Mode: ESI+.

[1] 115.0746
very strong at m/z 97.064 [C6H9O+ (H2O lost)] / 115.075 [precursor].
medium at m/z 75.025.
weak at m/z 90.949 / 100.941 / 111.018.
Assignment: Likely formula C6H10O2 ([M+H]+, ion C6H11O2+). Estimated probability 0.95. It comes off at 1.0 min.
Ranked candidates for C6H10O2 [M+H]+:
- Cyclopentanecarboxylic acid, O=C(O)C1CCCC1: 0.08
- Gamma-Caprolactone, CCC1CCC(=O)O1: 0.04
- something else: 0.88

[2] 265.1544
very strong at m/z 177.054 [C10H9O3+ feruloyl acylium].
strong at m/z 265.156 [precursor].
medium at m/z 145.028 [C9H5O2+] / 248.127 [C14H18NO3+ (NH3 lost)].
weak at m/z 89.105 / 178.056.
Assignment: Feruloylputrescine, C14H20N2O3, [M+H]+, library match (level 2). SMILES N(CCCCN)C(=O)C=Cc1ccc(O)c(OC)c1. (Cinnamic acids and derivatives). It comes off at 1.5 min.

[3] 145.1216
very strong at m/z 109.101 [C8H13+ (2 H2O lost)] / 127.111 [C8H15O+ (H2O lost)].
medium at m/z 145.122 [precursor].
Assignment: Composition C8H17O2+; not identified further. Estimated probability 0.90. It comes off at 2.0 min.

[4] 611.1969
very strong at m/z 303.088 [C16H15O6+].
medium at m/z 153.016 / 177.053 [C10H9O3+] / 219.027 [C11H7O5+] / 301.070 [C16H13O6+] / 304.091 / 345.100 [C11H21O12+] / 449.143 [C22H25O10+] / 465.141 [C22H25O11+].
weak at m/z 85.029 [C4H5O2+] / 129.054 [C6H9O3+] / 130.052 / 147.064 / 163.076 / 165.017 [C8H5O4+] / 166.017 / 171.021 / 177.020 / 258.055 / 264.042 / 317.067 / 413.140 / 431.151 / 466.145 / 480.087 / 514.912.
Assignment: Level 3: C28H34O15 | [M+H]+ | Hesperidin or isomer | OC1C(O)C(C)OC(OCC2OC(Oc3cc(O)c4c(c3)OC(c3ccc(OC)c(O)c3)CC4=O)C(O)C(O)C2O)C1O The spectrum does not separate it from 7-[(2-O-alpha-L-Rhamnopyranosyl-beta-D-glucopyranosyl)oxy]-4',5-dihydroxy-3'-methoxyflavanone (COc1cc(C2CC(=O)c3c(O)cc(OC4OC(CO)C(O)C(O)C4OC4OC(C)C(O)C(O)C4O)cc3O2)ccc1O). Belongs to Phenylpropanoids and polyketides > Flavonoids. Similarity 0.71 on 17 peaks. It comes off at 2.2 min.

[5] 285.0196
very strong at m/z 156.011 [C6H6NO2S+ from *S(=O)(=O)c1ccc(N)cc1].
strong at m/z 285.021 [precursor].
medium at m/z 108.044 [C6H6NO+].
weak at m/z 157.014.
Assignment: Sulfachloropyridazine, Nc1ccc(S(=O)(=O)Nc2ccc(Cl)nn2)cc1; C10H9ClN4O2S, [M+H]+. No standard was run. Class: Benzene and substituted derivatives. Estimated probability 0.90. It comes off at 2.3 min.
Ranked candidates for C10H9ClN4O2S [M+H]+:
- Sulfachloropyridazine, Nc1ccc(S(=O)(=O)Nc2ccc(Cl)nn2)cc1: 0.90
- Sulfaclozine, Nc1ccc(S(=O)(=O)Nc2cncc(Cl)n2)cc1: 0.04
- something else: 0.06

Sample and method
Organism: Citrus sinensis
Mass spectrometer: maXis 4G
Sample: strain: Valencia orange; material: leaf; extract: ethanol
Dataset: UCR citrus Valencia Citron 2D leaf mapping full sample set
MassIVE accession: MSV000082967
